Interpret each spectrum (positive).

{"spectrum": 1, "collision_energy": 35, "charge": "1+", "pepmass": 954.8505, "Mz": [605.550, 577.520, 866.653, 936.733, 653.553, 549.489, 493.391, 615.498, 655.493, 655.567, 467.373, 95.085, 601.517, 603.535, 719.584, 339.290, 587.466, 575.506], "relInt": [100, 96, 91, 76, 74, 60, 50, 48, 47, 47, 46, 46, 45, 40, 36, 36, 35, 33], "annotation": ["C39H73O4+", "C37H69O4+", "", "", "C43H73O4+", "C35H65O4+", "", "C39H67O5+", "", "C43H75O4+", "C28H51O5+", "C7H11+", "C39H69O4+", "C39H71O4+", "", "C21H39O3+", "C37H63O5+", "C37H67O4+"]}
Annotation: Composition C61H112NO6+; not identified further. RT = 791 s

{"spectrum": 2, "collision_energy": 35, "charge": "1+", "pepmass": 860.8072, "Mz": [561.525, 589.556, 563.541, 133.086, 587.541, 575.504, 843.641, 177.112, 97.101, 341.342, 385.369, 221.138, 95.085, 601.520, 117.091, 111.117, 265.166, 297.316], "relInt": [100, 93, 76, 75, 48, 44, 37, 30, 26, 24, 15, 14, 12, 11, 11, 10, 7, 7], "annotation": ["C37H69O3+", "C39H73O3+", "C37H71O3+", "", "C39H71O3+", "C37H67O4+", "", "", "C7H13+", "C22H45O2+", "C24H49O3+", "", "C7H11+", "", "C6H13O2+", "C8H15+", "", "C20H41O+"]}
Annotation: Best ion formula, uncertain: C55H106NO5+. RT = 790 s

{"spectrum": 3, "collision_energy": 35, "charge": "1+", "pepmass": 907.8418, "Mz": [625.517, 603.535, 100.866, 606.546, 607.548, 100.862, 95.085, 135.117, 265.253, 109.101, 605.545, 608.552, 121.101, 97.101], "relInt": [100, 68, 26, 21, 18, 16, 15, 12, 11, 10, 9, 8, 7, 7], "annotation": ["C36H69N2O6+", "", "", "C38H72NO4+", "", "", "C7H11+", "", "C18H33O+", "C8H13+", "C34H73N2O6+", "", "", "C7H13+"]}
Annotation: Composition C56H111N2O6+; not identified further. Another ion of the same compound would help confirm this. RT = 775 s

{"spectrum": 4, "collision_energy": 35, "charge": "1+", "pepmass": 832.7753, "Mz": [575.504, 133.086, 89.060, 547.473, 549.489, 815.609, 177.112, 313.310, 95.085, 357.337, 117.091], "relInt": [100, 25, 24, 16, 12, 11, 11, 9, 7, 5, 4], "annotation": ["C37H67O4+", "", "", "C35H63O4+", "C35H65O4+", "", "", "C20H41O2+", "C7H11+", "C22H45O3+", "C6H13O2+"]}
Annotation: C53H102NO5+; most likely C53H98O5 as [M+NH4]+. No structure assigned. RT = 785 s

{"spectrum": 5, "collision_energy": 35, "charge": "1+", "pepmass": 982.8755, "Mz": [685.612, 683.597, 601.521, 420.772, 251.797, 332.176, 133.086, 159.896, 112.893, 99.086, 103.857], "relInt": [100, 87, 70, 42, 39, 39, 36, 32, 25, 19, 19], "annotation": ["C45H81O4+", "C45H79O4+", "C39H69O4+", "", "", "C23H24O2+•", "", "", "", "", ""]}
Annotation: Level 3: TG 60:5 | C63H112O6 | [M+NH4]+. RT = 801 s

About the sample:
Source: Homo sapiens
Instrument: Obitrap ID-X Tribrid
Material: tibial bone
Decomposition stage: Fresh
Method: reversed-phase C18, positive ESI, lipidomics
Time: 2-10 days (fresh, pre-placement)
Clinical group: deceased body donor
Title: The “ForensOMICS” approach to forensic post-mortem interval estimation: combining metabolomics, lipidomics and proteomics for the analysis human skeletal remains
